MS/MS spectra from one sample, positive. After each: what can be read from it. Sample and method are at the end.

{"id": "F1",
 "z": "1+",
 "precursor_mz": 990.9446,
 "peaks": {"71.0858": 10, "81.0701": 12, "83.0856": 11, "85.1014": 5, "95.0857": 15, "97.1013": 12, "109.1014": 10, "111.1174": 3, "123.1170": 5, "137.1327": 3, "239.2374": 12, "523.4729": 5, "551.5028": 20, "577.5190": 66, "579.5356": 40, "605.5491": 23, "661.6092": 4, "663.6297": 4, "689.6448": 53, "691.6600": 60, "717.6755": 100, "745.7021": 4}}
[M+NH4]+ of TG 60:1, C63H120O6 (rule-based lipid annotation).
Peak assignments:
  717.6755 C47H89O4+
  691.6600 C45H87O4+
  689.6448 C45H85O4+
  605.5491 C39H73O4+
  579.5356 C37H71O4+
  577.5190 C37H69O4+
  551.5028 C35H67O4+
  239.2374 C16H31O+
  123.1170 C9H15+
  109.1014 C8H13+
  97.1013 C7H13+
  95.0857 C7H11+
  85.1014 C6H13+
  83.0856 C6H11+
  81.0701 C6H9+
  71.0858 C5H11+

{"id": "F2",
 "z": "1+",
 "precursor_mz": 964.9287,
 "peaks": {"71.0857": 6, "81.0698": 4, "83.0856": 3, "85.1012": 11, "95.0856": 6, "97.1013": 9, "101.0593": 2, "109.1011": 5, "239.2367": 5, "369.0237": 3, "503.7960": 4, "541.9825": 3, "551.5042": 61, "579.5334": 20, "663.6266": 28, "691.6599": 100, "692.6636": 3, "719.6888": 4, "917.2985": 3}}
triacylglycerol; TG 58:0; C61H118O6; [M+NH4]+.
Peak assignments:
  719.6888 C47H91O4+
  691.6599 C45H87O4+
  663.6266 C43H83O4+
  579.5334 C37H71O4+
  551.5042 C35H67O4+
  239.2367 C16H31O+
  109.1011 C8H13+
  97.1013 C7H13+
  95.0856 C7H11+
  85.1012 C6H13+
  71.0857 C5H11+

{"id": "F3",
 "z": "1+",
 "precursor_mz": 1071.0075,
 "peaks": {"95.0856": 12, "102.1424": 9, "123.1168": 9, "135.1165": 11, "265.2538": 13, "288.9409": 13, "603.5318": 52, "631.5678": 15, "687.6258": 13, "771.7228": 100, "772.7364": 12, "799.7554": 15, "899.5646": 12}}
Tentative composition C69H132NO6+.
Peak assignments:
  799.7554 C53H99O4+
  772.7364 C47H98NO6+
  771.7228 C51H95O4+
  631.5678 C41H75O4+
  265.2538 C18H33O+
  135.1165 C10H15+
  123.1168 C9H15+
  95.0856 C7H11+

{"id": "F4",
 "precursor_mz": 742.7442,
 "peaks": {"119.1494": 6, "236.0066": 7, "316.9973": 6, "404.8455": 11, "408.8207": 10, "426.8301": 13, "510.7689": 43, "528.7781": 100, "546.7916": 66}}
No annotation.

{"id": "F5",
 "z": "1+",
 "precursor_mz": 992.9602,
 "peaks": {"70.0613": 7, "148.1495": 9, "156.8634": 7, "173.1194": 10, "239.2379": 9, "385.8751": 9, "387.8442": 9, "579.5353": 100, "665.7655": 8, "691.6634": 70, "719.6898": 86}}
[M+NH4]+ of TG 60:0, C63H122O6 (rule-based lipid annotation).
Peak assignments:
  719.6898 C47H91O4+
  691.6634 C45H87O4+
  579.5353 C37H71O4+
  239.2379 C16H31O+
  173.1194 C12H15N+•

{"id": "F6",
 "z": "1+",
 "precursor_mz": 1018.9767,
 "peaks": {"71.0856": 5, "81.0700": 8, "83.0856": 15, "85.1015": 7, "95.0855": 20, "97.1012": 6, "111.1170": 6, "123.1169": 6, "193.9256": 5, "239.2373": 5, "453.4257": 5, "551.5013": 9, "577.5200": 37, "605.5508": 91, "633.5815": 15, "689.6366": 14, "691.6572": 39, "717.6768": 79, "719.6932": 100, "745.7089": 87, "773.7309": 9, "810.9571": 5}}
Lipid: TG 62:1 (C65H124O6, [M+NH4]+). Only the total of carbons and double bonds is known.
Peak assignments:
  745.7089 C49H93O4+
  719.6932 C47H91O4+
  717.6768 C47H89O4+
  633.5815 C41H77O4+
  605.5508 C39H73O4+
  577.5200 C37H69O4+
  239.2373 C16H31O+
  123.1169 C9H15+
  111.1170 C8H15+
  97.1012 C7H13+
  95.0855 C7H11+
  85.1015 C6H13+
  83.0856 C6H11+
  81.0700 C6H9+
  71.0856 C5H11+

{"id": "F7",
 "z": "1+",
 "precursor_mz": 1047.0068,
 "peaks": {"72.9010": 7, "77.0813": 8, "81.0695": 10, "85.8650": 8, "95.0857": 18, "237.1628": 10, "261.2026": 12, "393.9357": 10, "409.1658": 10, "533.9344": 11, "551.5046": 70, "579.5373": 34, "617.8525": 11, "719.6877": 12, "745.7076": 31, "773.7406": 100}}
Likely formula C67H128O6 ([M+NH4]+, ion C67H132NO6+). Class: Glycerolipids. Estimated probability 0.92.
Peak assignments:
  773.7406 C51H97O4+
  745.7076 C49H93O4+
  579.5373 C37H71O4+
  95.0857 C7H11+
  81.0695 C6H9+

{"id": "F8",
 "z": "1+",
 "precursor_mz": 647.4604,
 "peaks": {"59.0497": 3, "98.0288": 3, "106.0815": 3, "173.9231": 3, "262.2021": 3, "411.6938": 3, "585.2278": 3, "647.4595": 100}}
Unknown.

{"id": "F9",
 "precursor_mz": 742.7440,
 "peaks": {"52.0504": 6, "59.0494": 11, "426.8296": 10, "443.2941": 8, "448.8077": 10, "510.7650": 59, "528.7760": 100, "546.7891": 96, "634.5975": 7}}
No confident match or formula.

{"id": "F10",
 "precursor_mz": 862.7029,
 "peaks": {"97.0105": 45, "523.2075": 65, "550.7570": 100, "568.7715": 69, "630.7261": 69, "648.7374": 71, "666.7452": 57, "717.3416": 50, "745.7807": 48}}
Unknown.

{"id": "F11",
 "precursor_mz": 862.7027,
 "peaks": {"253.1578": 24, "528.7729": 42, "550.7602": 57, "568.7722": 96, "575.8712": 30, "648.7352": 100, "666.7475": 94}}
No confident match or formula.

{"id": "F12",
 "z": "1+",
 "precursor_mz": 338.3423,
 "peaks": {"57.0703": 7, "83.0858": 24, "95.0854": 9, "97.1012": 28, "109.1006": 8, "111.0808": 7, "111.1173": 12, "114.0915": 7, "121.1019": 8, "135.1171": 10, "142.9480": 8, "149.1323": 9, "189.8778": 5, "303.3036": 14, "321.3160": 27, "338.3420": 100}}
Lipid FA 22:1 amide (C22H43NO, [M+H]+); chains and positions are not fixed. Estimated probability 0.95.
Peak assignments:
  338.3420 C22H44NO+ precursor
  321.3160 C22H41O+
  303.3036 C22H39+
  149.1323 C11H17+
  135.1171 C10H15+
  121.1019 C9H13+
  114.0915 C6H12NO+
  111.1173 C8H15+
  111.0808 C7H11O+
  109.1006 C8H13+
  97.1012 C7H13+
  95.0854 C7H11+
  83.0858 C6H11+
  57.0703 C4H9+

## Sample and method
Organism: Homo sapiens
Acquired on: Thermo Q Exactive Orbitrap
Run details: extract: butanol-methanol 1:1; material: prostate cancer cells; genotype: THEM6 knockout 1 (CRISPR); strain: 22Rv1; chromatography: Reversed phase; Acquity CSH C18 (100 x 2.1mm, 1.7um); condition: 22rv1_T6_KO1
Title: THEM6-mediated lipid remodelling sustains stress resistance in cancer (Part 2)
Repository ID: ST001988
